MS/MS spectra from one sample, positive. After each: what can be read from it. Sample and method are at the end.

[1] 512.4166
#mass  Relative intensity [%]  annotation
85.101  10  C6H13+
87.044  6  C4H7O2+
89.060  100  C4H9O2+
90.977  3
99.116  2
117.091  10  C6H13O2+
133.086  65  C6H13O3+
134.089  6
175.133  6  C9H19O3+
177.112  20  C8H17O4+
178.116  2
256.263  10  C16H34NO+
257.269  3
283.263  9
327.202  32  C14H31O8+
328.203  6
447.345  7
495.387  6
Call: Likely formula C26H54O8 ([M+NH4]+, ion C26H58NO8+). Observed at 648 s.
Candidates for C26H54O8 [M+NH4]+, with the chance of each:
  Dodecylheptaglycol, CCCCCCCCCCCCOCCOCCOCCOCCOCCOCCOCCO: 0.30
  CCCCCCCCCCC(C)OCCOCCOCCOCCOCCOCCOCCO (in silico): 0.05
  none of these: 0.65

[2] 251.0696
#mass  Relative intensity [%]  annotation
98.984  14
145.029  3
152.062  6
165.070  6  C13H9+ loss of C3H2O3
167.086  100  C13H11+ loss of C3O3
168.089  18
177.070  10  C14H9+ loss of C2H2O3
178.078  16  C14H10+•
179.085  16  C14H11+ loss of C2O3
194.073  3
195.080  78  C14H11O+ loss of C2O2
196.084  19
205.065  7  C15H9O+ loss of CH2O2
223.076  96  C15H11O2+ loss of CO
224.078  22
233.059  17  C16H9O2+ loss of H2O
234.063  3
251.071  15  precursor
Call: Ion formula C16H11O3+; adduct and structure open. Observed at 614 s.

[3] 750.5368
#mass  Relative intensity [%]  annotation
87.044  100  C4H7O2+
89.060  58  C4H9O2+
121.065  28  C8H9O+
131.070  37  C6H11O3+
133.086  35  C6H13O3+
147.080  33  C10H11O+
149.096  20  C10H13O+
158.964  8
165.091  19  C10H13O2+
175.096  28  C8H15O4+
226.952  9
233.190  50  C16H25O+
234.192  10
277.216  87  C18H29O2+
278.218  11
321.242  9  C20H33O3+
343.222  33
447.346  6
Call: Likely formula C39H72O12 ([M+NH4]+, ion C39H76NO12+). Observed at 645 s.

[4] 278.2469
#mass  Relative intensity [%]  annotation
81.070  91  C6H9+
93.070  32  C7H9+
95.086  100  C7H11+
107.086  31  C8H11+
109.101  58  C8H13+
121.101  40  C9H13+
123.117  34  C9H15+
131.085  16  C10H11+
135.117  30  C10H15+
137.132  20  C10H17+
149.023  30
149.133  26  C11H17+
163.148  27  C12H19+
173.133  16
243.211  46  C18H27+ loss of H2O + NH3
261.221  74  C18H29O+ loss of NH3
262.224  19
278.247  28  precursor
Call: Ion formula C18H32NO+; adduct and structure open. Observed at 660 s.

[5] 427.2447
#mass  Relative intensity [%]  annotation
81.070  1  C6H9+
83.086  1  C6H11+
90.977  1
95.086  2  C7H11+
97.101  2  C7H13+
109.101  5  C8H13+
123.117  2  C9H15+
167.104  16  C8H16NaO2+
171.006  4
189.015  6  C8H6NaO4+
301.140  10  C16H22NaO4+
302.143  2
315.119  14  C16H20NaO5+
315.157  3  C17H24NaO4+
316.123  1
319.302  1
359.145  5
427.245  100  precursor
Call: Likely formula C24H36O5 ([M+Na]+, ion C24H36NaO5+). Likely class: Benzene and substituted derivatives. Observed at 661 s.
Candidates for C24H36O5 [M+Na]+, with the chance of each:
  CCCCC(CC)COC(=O)c1ccccc1C(=O)OCC(CC)CCC(C)=O (in silico): 0.08
  2-O-octanoyl 1-O-octyl benzene-1,2-dicarboxylate, CCCCCCCCOC(=O)c1ccccc1C(=O)OC(=O)CCCCCCC: 0.05
  none of these: 0.87

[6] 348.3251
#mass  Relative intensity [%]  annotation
90.977  3
91.054  8  C7H7+
95.049  2
107.049  52  C7H7O+
108.052  1
119.085  2
121.102  1
199.169  13
240.268  21  C16H34N+
241.272  3
242.284  17  C16H36N+
243.288  8
256.263  3  C16H34NO+ loss of C7H8
257.266  2
307.165  6
308.170  2
331.229  2
348.326  100  precursor
Call: Ion formula C23H42NO+; adduct and structure open. Observed at 603 s.
Candidates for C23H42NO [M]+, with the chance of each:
  CCCCCCCCCCCCCC[N+](C)(C)Cc1cccc(O)c1 (in silico): 0.08
  CCCCCCCCCCCCCC[N+](C)(C)C(O)c1ccccc1 (in silico): 0.04
  none of these: 0.88

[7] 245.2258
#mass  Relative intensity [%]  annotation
81.070  11  C6H9+
91.054  8  C7H7+
93.070  11  C7H9+
95.085  14  C7H11+
105.070  9  C8H9+
107.086  11  C8H11+
109.101  8  C8H13+
119.086  16  C9H11+
121.101  13  C9H13+
133.101  22  C10H13+
135.117  8  C10H15+
147.117  19  C11H15+ loss of C7H14
149.132  10  C11H17+ loss of C7H12
161.133  22  C12H17+ loss of C6H12
162.907  10
163.148  14  C12H19+ loss of C6H10
175.148  15  C13H19+ loss of C5H10
245.226  100  precursor
Call: Ion formula C18H29+; adduct and structure open. Observed at 656 s.
Candidates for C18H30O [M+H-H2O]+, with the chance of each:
  octadeca-7,9,12,15-tetraen-6-ol, CCC=CCC=CCC=CC=CC(O)CCCCC: 0.44
  octadeca-3,6,10,12-tetraen-9-ol, CCC=CCC=CCC(O)C=CC=CCCCCC: 0.06
  octadeca-4,6,9,12-tetraen-3-ol, CCCCCC=CCC=CCC=CC=CC(O)CC: 0.04
  none of these: 0.46

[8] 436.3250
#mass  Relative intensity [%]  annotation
83.086  1
85.101  2
89.060  4  C4H9O2+
147.014  1
149.023  1
157.122  100  C9H17O2+
158.126  11
233.025  1
Call: Likely formula C22H42O7 ([M+NH4]+, ion C22H46NO7+). Observed at 651 s.
Candidates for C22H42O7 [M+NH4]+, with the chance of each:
  CCCCCCC(=O)OCCOCCOCCOCCOC(=O)CCCCCC: 0.45
  none of these: 0.55

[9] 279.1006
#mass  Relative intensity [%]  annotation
105.033  2
145.028  3
165.070  3
167.086  53  C13H11+
168.089  9
177.070  5  C14H9+
178.077  7
179.085  10  C14H11+
194.072  2
195.080  54  C14H11O+ loss of C4H4O2
196.084  10
205.062  5
223.075  100  C15H11O2+ loss of C3H4O
224.079  22
233.060  18  C16H9O2+ loss of C2H6O
234.063  5
251.070  59  C16H11O3+ loss of C2H4
252.073  14
Call: Ion formula C18H15O3+; adduct and structure open. Observed at 614 s.

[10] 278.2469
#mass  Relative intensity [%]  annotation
79.054  17  C6H7+
81.070  99  C6H9+
93.070  32  C7H9+
95.086  100  C7H11+
107.085  29  C8H11+
109.101  65  C8H13+
121.101  30  C9H13+
123.117  31  C9H15+
135.117  34  C10H15+
137.133  21  C10H17+
149.133  24  C11H17+
159.117  20
163.148  24  C12H19+
173.132  22
177.164  17  C13H21+
243.211  40  C18H27+ loss of H2O + NH3
261.221  69  C18H29O+ loss of NH3
278.247  32  precursor
Call: Ion formula C18H32NO+; adduct and structure open. Observed at 620 s.

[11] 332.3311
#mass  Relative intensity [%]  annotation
81.070  10  C6H9+
91.054  54  C7H7+
92.058  2
93.070  2  C7H9+
95.086  7  C7H11+
109.101  7  C8H13+
119.086  27  C9H11+
121.102  6  C9H13+
123.117  3  C9H15+
128.954  3
135.117  4  C10H15+
136.112  35  C9H14N+
137.116  3
145.101  2  C11H13+
173.132  2  C13H17+
240.268  12  C16H34N+ loss of C7H8
291.194  6
332.333  100  precursor
Call: Ion formula C23H42N+; adduct and structure open. Observed at 610 s.

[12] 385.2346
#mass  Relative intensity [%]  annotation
81.070  2
95.086  4  C7H11+
107.085  2
109.101  3
121.101  1
123.081  1
135.116  2
149.096  1
161.133  2
163.112  1
173.133  1
214.180  2
227.181  1
325.213  100  C20H30NaO2+ loss of C2H4O2
326.217  25
333.279  1
344.135  1
385.236  50  precursor
Call: Tentative composition C22H34NaO4+. Observed at 603 s.

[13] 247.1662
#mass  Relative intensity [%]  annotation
84.960  2
124.087  100  C6H10N3+
125.091  8
148.087  3
165.113  2
182.956  5
183.924  5
185.940  2
189.114  2
196.932  4
200.966  4
206.917  4
211.921  2
223.919  11
224.927  83
237.908  2
242.938  2
247.167  2  precursor
Call: Ion formula C12H19N6+; adduct and structure open. Another ion of the same compound would help confirm this. Observed at 792 s.

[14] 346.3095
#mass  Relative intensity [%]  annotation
80.948  3
81.070  9  C6H9+
85.101  2
90.976  1
91.054  14  C7H7+
95.085  13  C7H11+
97.101  2
109.101  9  C8H13+
114.002  1
119.880  1
123.117  2
136.112  8  C9H14N+
165.126  1
211.206  100  C14H27O+
212.209  18
254.246  2
346.310  38  precursor
Call: Likely formula C23H40NO ([M]+, ion C23H40NO+). Observed at 590 s.
Candidates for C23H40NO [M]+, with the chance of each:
  CCCCCCCCCCC(=O)CCC[N+](C)(C)Cc1ccccc1 (in silico): 0.17
  none of these: 0.83

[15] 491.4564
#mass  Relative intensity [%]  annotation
81.070  2
90.977  1
95.085  2
109.101  1
209.201  1
210.185  100  C13H24NO+
211.189  17
227.212  21  C13H27N2O+
228.216  3
474.431  3
475.438  2
491.460  3  precursor
Call: Likely formula C31H58N2O2 ([M+H]+, ion C31H59N2O2+). Observed at 723 s.

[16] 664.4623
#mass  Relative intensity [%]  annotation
87.044  30  C4H7O2+
89.060  100  C4H9O2+
121.064  17  C8H9O+
133.086  79  C6H13O3+
144.106  5
147.080  10  C10H11O+
165.091  10  C10H13O2+
177.112  21  C8H17O4+
184.074  10
233.190  31  C16H25O+
277.215  41  C18H29O2+
278.218  6
321.242  5  C20H33O3+
627.600  6
647.430  9
648.442  6
662.781  6
664.459  8  precursor
Call: Likely formula C34H62O11 ([M+NH4]+, ion C34H66NO11+). Observed at 621 s.
Candidates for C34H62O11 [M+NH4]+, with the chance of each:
  Oxtoxynol-10, CC(C)(C)CC(C)(C)c1ccc(OCCOCCOCCOCCOCCOCCOCCOCCOCCOCCO)cc1: 0.48
  CCCCCCCCc1ccc(OCCOCCOCCOCCOCCOCCOCCOCCOCCOCCO)cc1: 0.10
  none of these: 0.42

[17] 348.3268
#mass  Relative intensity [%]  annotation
81.070  3  C6H9+
82.945  3
83.086  9  C6H11+
90.977  3
91.054  41  C7H7+
97.101  3  C7H13+
107.086  5  C8H11+
119.086  3  C9H11+
136.112  24  C9H14N+
211.206  9  C14H27O+
240.269  4  C16H34N+
256.262  3  C16H34NO+ loss of C7H8
285.184  4
289.178  3
302.894  3
313.177  3
331.190  3
348.327  100  precursor
Call: Ion formula C23H42NO+; adduct and structure open. Observed at 578 s.
Candidates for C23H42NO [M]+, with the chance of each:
  CCCCCCCCCCCCCC(O)[N+](C)(C)Cc1ccccc1 (in silico): 0.05
  benzyl-(1-hydroxytetradecan-2-yl)-dimethylazanium, CCCCCCCCCCCCC(CO)[N+](C)(C)Cc1ccccc1: 0.03
  CCCCCCCCCCC(O)CCC[N+](C)(C)Cc1ccccc1 (in silico): 0.03
  CCCCCCCCCCCCC(O)C[N+](C)(C)Cc1ccccc1 (in silico): 0.03
  none of these: 0.86

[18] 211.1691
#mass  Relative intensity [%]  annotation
81.070  54  C6H9+
83.086  43  C6H11+
88.953  18
93.070  25  C7H9+
95.086  100  C7H11+
97.065  16  C6H9O+
97.101  28  C7H13+
105.070  16  C8H9+
107.085  16  C8H11+
109.101  57  C8H13+
119.085  29
133.101  33  C10H13+ loss of C3H10O2
147.117  13  C11H15+ loss of C2H8O2
149.133  13  C11H17+ loss of C2H6O2
175.148  65  C13H19+ loss of 2 H2O
176.152  14
193.158  26  C13H21O+ loss of H2O
211.170  18  precursor
Call: Ion formula C13H23O2+; adduct and structure open. Observed at 562 s.

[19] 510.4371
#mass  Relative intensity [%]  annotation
83.086  3
85.101  19  C6H13+
89.060  100
90.063  3
90.977  2
97.101  3
133.086  51
134.089  3
177.112  16
283.174  15  C12H27O7+
284.178  2
299.294  2
371.162  6
375.365  2
385.179  8
447.347  3
493.413  7
494.414  4
Call: Likely formula C27H56O7 ([M+NH4]+, ion C27H60NO7+). Observed at 695 s.
Candidates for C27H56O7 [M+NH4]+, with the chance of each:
  CCCCCCCCCCCCCCCOCCOCCOCCOCCOCCOCCO: 0.50
  none of these: 0.50

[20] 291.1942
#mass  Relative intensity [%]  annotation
85.101  1
89.059  2
233.153  4  C15H21O2+ loss of C3H6O
249.185  100  C16H25O2+ loss of C2H2O
250.188  25
251.125  2
291.195  42  precursor
Call: Ion formula C18H27O3+; adduct and structure open. Observed at 606 s.

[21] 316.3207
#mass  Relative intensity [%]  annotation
81.070  2  C6H9+
83.085  2  C6H11+
88.076  8  C4H10NO+
106.086  9  C4H12NO2+
109.101  3  C8H13+
119.086  2
121.101  2  C9H13+
123.081  2
133.101  2
135.116  2  C10H15+
159.117  2
183.116  2
200.037  2
213.165  2
243.210  2
298.310  3  C19H40NO+ loss of H2O
299.200  3
316.321  100  precursor
Call: Tentative composition C19H42NO2+. Observed at 591 s.
Candidates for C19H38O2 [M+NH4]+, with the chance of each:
  FA 19:0, CCCCCCCCCCCCCCCCCCC(=O)O: 0.25
  Methyl stearate, CCCCCCCCCCCCCCCCCC(=O)OC: 0.11
  none of these: 0.64

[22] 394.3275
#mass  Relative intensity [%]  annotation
90.976  3
91.054  12  C7H7+
109.101  2  C8H13+
158.964  3
211.095  2
349.235  2
394.329  100  precursor
Call: Ion formula C22H45NNaO3+; adduct and structure open. Another ion of the same compound would help confirm this. Observed at 631 s.

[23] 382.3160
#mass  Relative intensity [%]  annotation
85.101  21  C6H13+
87.044  39  C4H7O2+
89.060  100  C4H9O2+
95.085  5  C7H11+
101.071  17
133.086  54  C6H13O3+
134.089  6
145.043  4
151.096  5  C6H15O4+
177.113  6  C8H17O4+
215.199  4
239.148  21  C10H23O6+
323.197  26
341.172  4
341.210  12
364.324  5
365.290  35  C19H41O6+ loss of NH3
366.295  7
Call: Likely formula C19H40O6 ([M+NH4]+, ion C19H44NO6+). Observed at 601 s.

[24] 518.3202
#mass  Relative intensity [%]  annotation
86.097  18  C5H12N+
87.044  2
95.072  2
104.107  100  C5H14NO+
105.110  4
109.101  2
146.982  15  C2H5NaO4P+
165.089  2
313.273  4  C19H37O3+
343.133  4
391.210  3
459.248  55  C21H41NaO7P+ loss of C3H9N
460.251  21
518.323  11  precursor
Call: LPC 16:0, C24H50NO7P, [M+Na]+ (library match). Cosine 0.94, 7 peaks. Observed at 614 s.

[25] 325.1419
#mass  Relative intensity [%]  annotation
87.044  15  C4H7O2+
90.976  13
93.070  12  C7H9+
95.086  20  C7H11+
109.101  18  C8H13+
167.085  22  C13H11+
179.086  33  C14H11+
195.080  50  C14H11O+
205.065  22  C15H9O+
223.075  100  C15H11O2+
224.079  13
233.060  80
234.063  13
237.112  19  C13H17O4+ loss of C7H4
251.070  44  C16H11O3+ loss of C4H10O
251.105  36  C17H15O2+ loss of C3H6O2
261.894  18
267.138  23  C18H19O2+ loss of C2H2O2
Call: Likely formula C20H20O4 ([M+H]+, ion C20H21O4+). Observed at 619 s.
Candidates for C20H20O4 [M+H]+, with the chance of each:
  diethyl (E)-2,3-diphenylbut-2-enedioate, CCOC(=O)C(=C(C(=O)OCC)c1ccccc1)c1ccccc1: 0.34
  none of these: 0.66

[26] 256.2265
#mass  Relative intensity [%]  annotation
81.070  72  C6H9+
83.086  57  C6H11+
93.070  16  C7H9+
95.086  100  C7H11+
97.101  69  C7H13+
107.085  20  C8H11+
109.101  49  C8H13+
111.117  26  C8H15+
121.101  40  C9H13+
123.117  30  C9H15+
133.101  21  C10H13+
135.117  17  C10H15+
137.133  19  C10H17+
139.112  27  C9H15O+
147.117  16
203.180  50  C15H23+ loss of 2 H2O + NH3
221.189  27  C15H25O+ loss of H2O + NH3
256.228  28  precursor
Call: Ion formula C15H30NO2+; adduct and structure open. Observed at 610 s.

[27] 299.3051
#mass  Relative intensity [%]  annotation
81.070  5  C6H9+
95.086  9  C7H11+
109.101  5  C8H13+
121.101  3
133.086  3
135.080  3
148.079  3
163.947  3
185.883  3
214.180  5
259.168  3
268.263  100  C17H34NO+ loss of CH5N
269.267  30
270.921  4
276.149  3
282.279  13  C18H36NO+ loss of NH3
283.277  3
299.306  40  precursor
Call: Likely formula C18H38N2O ([M+H]+, ion C18H39N2O+). Observed at 574 s.
Candidates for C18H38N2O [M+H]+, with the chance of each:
  N-[3-(methylamino)propyl]tetradecanamide, CCCCCCCCCCCCCC(=O)NCCCNC: 0.50
  none of these: 0.50

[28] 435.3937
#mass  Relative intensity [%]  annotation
87.044  10  C4H7O2+
89.060  2
90.977  6
101.071  2
107.967  1
109.101  8  C8H13+
115.075  6  C6H11O2+
137.096  1
147.014  2
149.023  3
154.123  100  C9H16NO+
155.126  11
162.998  14
171.149  62  C9H19N2O+
172.153  8
226.051  1
230.984  1
233.027  2
Call: Ion formula C27H51N2O2+; adduct and structure open. Observed at 679 s.

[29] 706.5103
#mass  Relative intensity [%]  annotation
87.044  100  C4H7O2+
89.060  60
121.065  41  C8H9O+
131.070  41  C6H11O3+
133.086  47
147.080  39  C10H11O+
149.096  15  C10H13O+
165.091  20  C10H13O2+
175.097  29  C8H15O4+
177.112  13
191.106  15  C12H15O2+
233.190  93  C16H25O+
259.205  17  C18H27O+
277.216  89  C18H29O2+
278.218  19
321.241  24  C20H33O3+
555.387  15
706.508  15  precursor
Call: Likely formula C37H68O11 ([M+NH4]+, ion C37H72NO11+). Observed at 646 s.

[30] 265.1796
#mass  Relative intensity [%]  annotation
81.070  3  C6H9+
87.044  11  C4H7O2+
90.977  5
95.085  2  C7H11+
119.086  2  C9H11+
128.953  3
129.987  8
135.044  5  C8H7O2+
163.111  2  C11H15O+
191.107  8  C12H15O2+ loss of C4H10O
196.962  2
199.827  1
209.117  13  C12H17O3+ loss of C4H8
219.175  10  C15H23O+ loss of CH2O2
224.093  3
233.154  2  C15H21O2+ loss of CH4O
252.790  2
265.179  100  precursor
Call: Likely formula C16H24O3 ([M+H]+, ion C16H25O3+). Observed at 584 s.
Candidates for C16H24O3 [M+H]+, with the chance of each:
  2-(3,5-ditert-butyl-4-hydroxyphenyl)acetic acid, CC(C)(C)c1cc(CC(=O)O)cc(C(C)(C)C)c1O: 0.10
  none of these: 0.90

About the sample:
Source given for the study: environmental samples
MS platform: Q Exactive
Preparation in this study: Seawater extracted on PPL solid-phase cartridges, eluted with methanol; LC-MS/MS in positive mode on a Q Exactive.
Study design: Non-targeted LC-MS/MS of solid-phase (PPL) extracted dissolved organic matter from marine water sampled in a bay. The runs are samples of different extraction volumes plus many blanks; no treatment comparison is designed.
Sample: material: seawater dissolved organic matter; method: positive mode; extract: PPL solid-phase extraction
Dataset: Marine DOM Hawaii K-Bay Survey
Tags: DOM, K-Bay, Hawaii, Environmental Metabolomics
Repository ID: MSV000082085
